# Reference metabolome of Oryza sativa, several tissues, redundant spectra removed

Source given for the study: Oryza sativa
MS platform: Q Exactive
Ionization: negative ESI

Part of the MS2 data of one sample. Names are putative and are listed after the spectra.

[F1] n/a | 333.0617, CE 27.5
strong (>30%): 333.0618 [C16H13O8- (precursor)] 286.0119
medium (5-30%): 301.0351 [C15H9O7- loss of CH4O] 151.0033 242.0217 214.0278 289.1808
weak (<5%): 303.1968 315.1964 269.0100 201.0196 59.0137 [C2H3O2-] 233.0454 [C12H9O5- loss of C4H4O3] 245.1909 107.0137 225.0197 258.0158 229.0505 230.0227 289.2147
[F2] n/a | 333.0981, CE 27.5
strong (>30%): 333.0963 [C17H17O7- (precursor)] 139.0400 [C7H7O3- loss of C10H10O4] 124.0164 [C6H4O3-•] 150.0320 [C8H6O3-•] 165.0556 [C9H9O3- loss of C8H8O4] 274.0115
medium (5-30%): 123.0086 163.0399 [C9H7O3- loss of C8H10O4] 59.0138 [C2H3O2-] 138.0329
weak (<5%): 89.0245 [C3H5O3-] 71.0501 71.0137 291.1966 101.0243 148.0166 290.0799 153.0556 227.1197 289.0341 261.0411 72.0863
[F3] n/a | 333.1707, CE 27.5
strong (>30%): 333.1710 [C19H25O5- (precursor)] 271.1703 [C18H23O2- loss of CH2O3] 289.1809 [C18H25O3- loss of CO2]
medium (5-30%): 59.0139 [C2H3O2-] 71.0500 [C4H7O-]
weak (<5%): 175.1127 [C12H15O- loss of C7H10O4] 247.1710 [C16H23O2- loss of C3H2O3] 256.1470 273.1863 133.0660 [C9H9O-] 259.1700 [C17H23O2- loss of C2H2O3] 274.1584 95.0501 217.1226 287.1649 123.0819 85.0660 137.0971 57.0345 153.0922
[F4] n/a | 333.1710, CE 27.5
strong (>30%): 229.1598 [C16H21O- loss of C3H4O4] 59.0138 [C2H3O2-] 291.1605 [C17H23O4- loss of C2H2O] 333.1702 [C19H25O5- (precursor)] 273.1499 [C17H21O3- loss of C2H4O2]
medium (5-30%): 161.0970 [C11H13O- loss of C8H12O4] 287.2018 217.1599 [C15H21O- loss of C4H4O4] 57.0346 [C3H5O-] 289.2174 261.1498 [C16H21O3- loss of C3H4O2] 187.1494 [C14H19- loss of C5H6O5]
weak (<5%): 99.0452 [C5H7O2-] 201.1286 [C14H17O- loss of C5H8O4] 83.0501 [C5H7O-] 289.1809 [C18H25O3- loss of CO2] 243.1764 271.2081 97.0661 257.1912 303.1978 269.1909
[F5] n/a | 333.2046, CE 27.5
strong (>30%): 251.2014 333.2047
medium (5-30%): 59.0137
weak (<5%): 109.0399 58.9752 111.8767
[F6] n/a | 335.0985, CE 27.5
strong (>30%): 85.0294 [C4H5O2-] 335.0984 [C13H19O10- (precursor)]
medium (5-30%): 59.0138 [C2H3O2-] 249.0619 [C9H13O8- loss of C4H6O2] 113.0242 [C5H5O3-] 71.0137 [C3H3O2-] 75.0086 [C2H3O3-] 99.0089 [C4H3O3-] 128.0355 95.0135 [C5H3O2-]
weak (<5%): 89.0244 [C3H5O3-] 119.0536 87.0087 [C3H3O3-] 137.0243 317.0878 299.0776 101.0241 72.9930 120.1434
[F7] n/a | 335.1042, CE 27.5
strong (>30%): 335.1039 [C19H15N2O4- (precursor)] 189.0670 [C10H9N2O2- loss of C9H6O2] 160.0404 [C9H6NO2- loss of C10H9NO2] 291.1963
medium (5-30%): 147.0325 [C8H5NO2-•] 119.0502 [C8H7O-] 162.0559 [C9H8NO2- loss of C10H7NO2] 172.0405 [C10H6NO2- loss of C9H9NO2] 145.0295 [C9H5O2- loss of C10H10N2O2] 195.1391 159.0323 59.0138 [C2H3O2-]
weak (<5%): 71.0503 [C4H7O-] 305.1765 215.0460 [C11H7N2O3- loss of C8H8O] 247.1696 291.1646 120.9964 273.1862 173.0486 243.1750 188.0733
[F8] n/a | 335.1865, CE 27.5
strong (>30%): 335.1865 [C19H27O5- (precursor)] 291.1965 [C18H27O3- loss of CO2] 273.1860 [C18H25O2- loss of CH2O3]
medium (5-30%): 271.1702 [C18H23O2- loss of CH2O2 + H2O] 261.1858 [C17H25O2- loss of C2H2O3]
weak (<5%): 256.1465 133.0657 [C9H9O-] 121.0660 257.1545 [C17H21O2- loss of C2H6O3] 255.1749
[F9] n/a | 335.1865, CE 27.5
strong (>30%): 335.1857 [C19H27O5- (precursor)] 291.1968 [C18H27O3- loss of CO2] 317.1758 [C19H25O4- loss of H2O]
medium (5-30%): 273.1862 [C18H25O2- loss of CH2O3] 247.2070 [C17H27O- loss of C2O4] 255.1760 [C18H23O- loss of CH4O4]
weak (<5%): 229.1957 291.2306 73.0292 [C3H5O2-] 57.0344 [C3H5O-] 87.0451 245.1908 [C17H25O- loss of C2H2O4]
[F10] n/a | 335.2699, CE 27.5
strong (>30%): 335.2717 [C20H35N2O2- (precursor)] 308.2597 [C19H34NO2- loss of HCN] 281.2488 [C18H33O2- loss of C2H2N2]
medium (5-30%): 317.2602 [C20H33N2O- loss of H2O] 294.2435 [C18H32NO2- loss of C2H3N]
weak (<5%): 194.1185 [C11H16NO2- loss of C9H19N] 170.1189 [C9H16NO2- loss of C11H19N] 291.2790 59.0137 293.2499
[F11] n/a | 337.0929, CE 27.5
strong (>30%): 173.0454 [C7H9O5- loss of C9H8O3] 337.0934 [C16H17O8- (precursor)]
medium (5-30%): 93.0345 [C6H5O-] 163.0401 [C9H7O3- loss of C7H10O5] 119.0498 [C8H7O-] 59.0137 [C2H3O2-] 219.0664 204.0428 191.0559 [C7H11O6- loss of C9H6O2] 87.0086 249.0766 155.0349 [C7H7O4- loss of C9H10O4] 137.0236 [C7H5O3-]
weak (<5%): 133.0294 71.0138 [C3H3O2-] 111.0452 [C6H7O2-] 136.0160 151.0398 175.0605
[F12] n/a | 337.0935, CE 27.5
strong (>30%): 163.0401 [C9H7O3- coumarate] 119.0502 [C8H7O- (*C=Cc1ccc(O)cc1)] 191.0563 [C7H11O6- quinate]
medium (5-30%): 87.0451
weak (<5%): 173.0457 [C7H9O5- (*C1CC(O)(C(=O)O)CC(O)C1O)] 85.0294 [C4H5O2-] 151.0400 59.0138 155.0349 [C7H7O4- loss of C9H10O4]
[F13] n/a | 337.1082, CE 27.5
strong (>30%): 307.0612 [C18H11O5- loss of C2H6] 337.1082 [C20H17O5- (precursor)] 279.0663 [C17H11O4- loss of C3H6O] 291.0665 [C18H11O4- loss of C2H6O]
medium (5-30%): 322.0847 [C19H14O5-•] 306.0886 [C19H14O4-•] 294.0900 [C18H14O4-•] 59.0137 [C2H3O2-] 293.2487 266.0943
weak (<5%): 307.0968 292.0735 57.0344 255.2336 257.1918 321.0761 251.0725
[F14] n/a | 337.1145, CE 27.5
strong (>30%): 337.1144 [C13H21O10- (precursor)] 87.0451 [C4H7O2-]
medium (5-30%): 113.0243 [C5H5O3-] 85.0294 [C4H5O2-] 59.0138 [C2H3O2-] 249.0617 [C9H13O8- loss of C4H8O2] 75.0087 [C2H3O3-] 71.0138 [C3H3O2-] 99.0087 [C4H3O3-] 87.0086 [C3H3O3-]
weak (<5%): 95.0137 [C5H3O2-] 117.0192 89.0244 72.9931 115.0036 129.0191 319.1025
[F15] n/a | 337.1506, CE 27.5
strong (>30%): 337.1507 [C14H25O9- (precursor)] 59.0138 [C2H3O2-] 89.0244 [C3H5O3-]
medium (5-30%): 71.0138 [C3H3O2-] 101.0244 [C4H5O3-] 113.0245 [C5H5O3-] 119.0349 [C4H7O4-]
weak (<5%): 85.0296 [C4H5O2-] 95.0137 [C5H3O2-] 179.0559
[F16] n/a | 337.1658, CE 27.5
strong (>30%): 337.1653 [C18H25O6- (precursor)] 275.1656 [C17H23O3- loss of CH2O3]
medium (5-30%): 307.0613 293.1760 [C17H25O4- loss of CO2] 249.1862 [C16H25O2- loss of C2O4] 279.0658 215.1429 291.0666 322.0846
weak (<5%): 293.2116 59.0137 [C2H3O2-] 306.0888 231.1760 [C16H23O- loss of C2H2O5] 319.1906 275.1956 294.0887 259.1333 [C16H19O3- loss of C2H6O3] 206.0226 319.1546 [C18H23O5- loss of H2O] 57.0344 71.0501 149.0962
[F17] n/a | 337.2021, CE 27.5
strong (>30%): 337.2019 [C19H29O5- (precursor)] 293.2120 [C18H29O3- loss of CO2]
medium (5-30%): 275.2017 [C18H27O2- loss of CH2O3]
weak (<5%): 205.1232 [C13H17O2- loss of C6H12O3] 277.1805 [C17H25O3- loss of C2H4O2] 273.1862 [C18H25O2- loss of CH2O2 + H2O] 275.1661 291.1967 293.1768 265.1812 73.0293
[F18] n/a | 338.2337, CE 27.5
strong (>30%): 338.2332 [C19H32NO4- (precursor)]
medium (5-30%): 320.2234 [C19H30NO3- loss of H2O] 295.2278 [C18H31O3- loss of HNCO]
weak (<5%): 294.2448 [C18H32NO2- loss of CO2] 171.1027 [C9H15O3- loss of C10H17NO] 320.2582 309.2426 267.2341 [C17H31O2- loss of C2HNO2] 169.1231 [C10H17O2- loss of C9H15NO2] 310.2385 [C18H32NO3- loss of CO] 276.2330 277.2177 281.2489 296.2594 125.0971 137.0974 308.2583
[F19] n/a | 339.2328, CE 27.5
strong (>30%): 339.2324 [C23H31O2- (precursor)]
medium (5-30%): 163.1127 [C11H15O- loss of C12H16O]
weak (<5%): 282.1623 [C19H22O2-•] 283.1695 [C19H23O2- loss of C4H8] 295.2645 177.1282 [C12H17O- loss of C11H14O] 176.1205 [C12H16O-•] 208.1101 175.1130 [C12H15O- loss of C11H16O] 106.0414 281.1546 [C19H21O2- loss of C4H10] 190.0990
[F20] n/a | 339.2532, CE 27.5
strong (>30%): 279.2332 [C18H31O2- loss of C2H4O2]
medium (5-30%): 295.2645 [C19H35O2- loss of CO2] 295.2465 57.0345 [C3H5O-] 163.1127 [C11H15O- loss of C9H20O3]
weak (<5%): 296.2321 278.2197 59.0139 [C2H3O2-] 171.1027 199.1347 237.2221
[F21] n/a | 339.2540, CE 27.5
strong (>30%): 339.2538 [C20H35O4- (precursor)] 277.2539 [C19H33O- loss of CH2O3] 295.2650 [C19H35O2- loss of CO2]
medium (5-30%): 109.0659 [C7H9O-]
weak (<5%): 183.0123 261.2216 [C18H29O- loss of C2H6O3] 296.2322 54.9859
[F22] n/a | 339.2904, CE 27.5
strong (>30%): 339.2904 [C21H39O3- (precursor)]
medium (5-30%): 267.2688 [C18H35O- loss of C3H4O2] 163.1128 [C11H15O- loss of C10H24O2] 295.3009 [C20H39O- loss of CO2] 69.0344 [C4H5O-] 279.2694 [C19H35O- loss of C2H4O2] 279.2324 [C18H31O2- loss of C3H8O]
weak (<5%): 71.0501 [C4H7O-] 57.0345 [C3H5O-] 321.2788 [C21H37O2- loss of H2O] 85.0656 [C5H9O-] 303.2494
[F23] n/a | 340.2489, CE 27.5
strong (>30%): 340.2487 [C19H34NO4- (precursor)] 296.2595 [C18H34NO2- loss of CO2]
medium (5-30%): 297.2435 [C18H33O3- loss of HNCO]
weak (<5%): 298.2744 279.2332 [C18H31O2- loss of CH3NO2] 171.1024 [C9H15O3- loss of C10H19NO] 312.2543 [C18H34NO3- loss of CO] 59.0137 [C2H3O2-] 296.2928 322.2396 [C19H32NO3- loss of H2O] 170.1184 294.2449
[F24] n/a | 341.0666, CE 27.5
strong (>30%): 341.0677 [C18H13O7- (precursor)] 297.0403 [C16H9O6- loss of C2H4O]
medium (5-30%): 59.0138 [C2H3O2-] 269.0456 [C15H9O5- loss of C3H4O2] 89.0246 [C3H5O3-] 279.1971 101.0245 [C4H5O3-]
weak (<5%): 268.0381 71.0138 [C3H3O2-] 143.0717 119.0354 300.0284 179.0557 247.1256 113.0244 202.8291 76.0546
[F25] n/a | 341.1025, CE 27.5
strong (>30%): 252.0791 [C16H12O3-•] 297.1132 [C18H17O4- loss of CO2] 267.1026 [C17H15O3- loss of C2H2O3] 341.1044 [C19H17O6- (precursor)]
medium (5-30%): 121.0294 [C7H5O2-] 160.0529 [C10H8O2-•] 145.0658 [C10H9O- loss of C9H8O5] 175.0762 [C11H11O2- loss of C8H6O4] 59.0138 [C2H3O2-] 89.0244 [C3H5O3-]
weak (<5%): 71.0138 [C3H3O2-] 151.0401 209.1185 251.0712 282.0904 101.0242 136.0161 119.0347

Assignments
F1 (333.0617): Ion C16H13O8-, likely [M-H]- of C16H14O8; structure open.
F2 (333.0981): Ion C17H17O7-, likely [M-H]- of C17H18O7; structure open. Estimated probability 0.82.
F3 (333.1707): Ion C19H25O5-, likely [M-H]- of C19H26O5; structure open.
F4 (333.1710): The ion is C19H25O5-.
F5 (333.2046): No annotation.
F6 (335.0985): Ion C13H19O10-, likely [M-H]- of C13H20O10; structure open. Class: Organooxygen compounds.
Ranked candidates for C13H20O10 [M-H]-: C=C(C)C(=O)OCC(O)COC1OC(C(=O)O)C(O)C(O)C1O (in silico) (6%); C=C(C)C(=O)OCC(CO)OC1OC(C(=O)O)C(O)C(O)C1O (in silico) (5%); not listed (89%)
F7 (335.1042): The ion is C19H15N2O4-. Estimated probability 0.96.
F8 (335.1865): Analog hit: 9,9a-dihydroxy-3,4a,5-trimethyl-5,6,7,8,8a,9-hexahydro-4H-benzo[f][1]benzofuran-2-one | CC1=C2CC3(C)C(C)CCCC3C(O)C2(O)OC1=O | [M-H]- | delta +70.0419 | +C4H6O. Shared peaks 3, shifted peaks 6. Ion C19H27O5-, neutral C19H28O5. Treat the relationship as a lead only.
F9 (335.1865): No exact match. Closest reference: Gibberellin A14, C=C1CC23CC1CCC2C1(C)CCC(O)C(C)(C(=O)O)C1C3C(=O)O ([M-H]- 347.1864), shifted by -12.0000 (-C). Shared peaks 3, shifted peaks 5. Formula C19H28O5, [M-H]-. The scaffold is a hypothesis.
F10 (335.2699): Ion C20H35N2O2-, likely [M-H]- of C20H36N2O2; structure open. Estimated probability 0.98.
F11 (337.0929): Tentative: 4-P-Coumaroylquinic acid (C16H18O8, [M-H]-), O=C(C=Cc1ccc(O)cc1)OC1C(O)CC(O)(C(=O)O)CC1O, or a close isomer.
F12 (337.0935): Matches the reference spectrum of 1,3,4-trihydroxy-5-[(E)-3-(4-hydroxyphenyl)prop-2-enoyl]oxycyclohexane-1-carboxylic acid. Formula C16H18O8, ion [M-H]-, structure O=C(C=Cc1ccc(O)cc1)OC1CC(O)(C(=O)O)CC(O)C1O.
F13 (337.1082): Ion C20H17O5-, likely [M-H]- of C20H18O5; structure open.
F14 (337.1145): Ion C13H21O10-, likely [M-H]- of C13H22O10; structure open. Estimated probability 0.99.
F15 (337.1506): Ion C14H25O9-, likely [M-H]- of C14H26O9; structure open. Estimated probability 0.97.
F16 (337.1658): The ion is C18H25O6-. Estimated probability 0.92.
F17 (337.2021): Ion C19H29O5-, likely [M-H]- of C19H30O5; structure open. Estimated probability 0.95.
F18 (338.2337): Ion C19H32NO4-, likely [M-H]- of C19H33NO4; structure open. Estimated probability 0.90.
F19 (339.2328): Ion C23H31O2-, likely [M-H]- of C23H32O2; structure open.
Ranked candidates for C23H32O2 [M-H]-: 2,2`-Methylenebis(6-tert-butyl-p-cresol), Cc1cc(Cc2cc(C)cc(C(C)(C)C)c2O)c(O)c(C(C)(C)C)c1 (22%); Cc1cc(O)c(C(C)(C)C)cc1Cc1cc(C(C)(C)C)c(O)cc1C (10%); Cc1ccc(Cc2ccc(C)c(O)c2C(C)(C)C)c(C(C)(C)C)c1O (9%); Cc1cc(Cc2cc(C)c(O)c(C(C)(C)C)c2)cc(C(C)(C)C)c1O (4%); 2-[(2-hydroxy-5-pentylphenyl)methyl]-4-pentylphenol, CCCCCc1ccc(O)c(Cc2cc(CCCCC)ccc2O)c1 (4%); not listed (51%)
F20 (339.2532): The ion is C20H35O4-. Estimated probability 1.00.
F21 (339.2540): Ion C20H35O4-, likely [M-H]- of C20H36O4; structure open. Estimated probability 0.98.
F22 (339.2904): The ion is C21H39O3-. Estimated probability 1.00.
F23 (340.2489): Ion formula probably C19H34NO4-. Estimated probability 0.71.
F24 (341.0666): Ion C18H13O7-, likely [M-H]- of C18H14O7; structure open. Estimated probability 0.95.
Ranked candidates for C18H14O7 [M-H]-: Hydroxydihydrosterigmatocystin, COc1cc2c(c3oc4cccc(O)c4c(=O)c13)C1CC(O)OC1O2 (13%); O=C1CC(O)Cc2c1c(O)c1c(O)c3c(cc1c2O)OC1OC=CC31 (10%); not listed (77%)
F25 (341.1025): Ion C19H17O6-, likely [M-H]- of C19H18O6; structure open. Estimated probability 1.00.
Ranked candidates for C19H18O6 [M-H]-: COc1cc(C2OCC3C(c4ccc(O)cc4)OC(=O)C23)ccc1O (in silico) (7%); COc1cc(C2OC(=O)C3C(c4ccc(O)cc4)OCC23)ccc1O (in silico) (5%); not listed (88%)
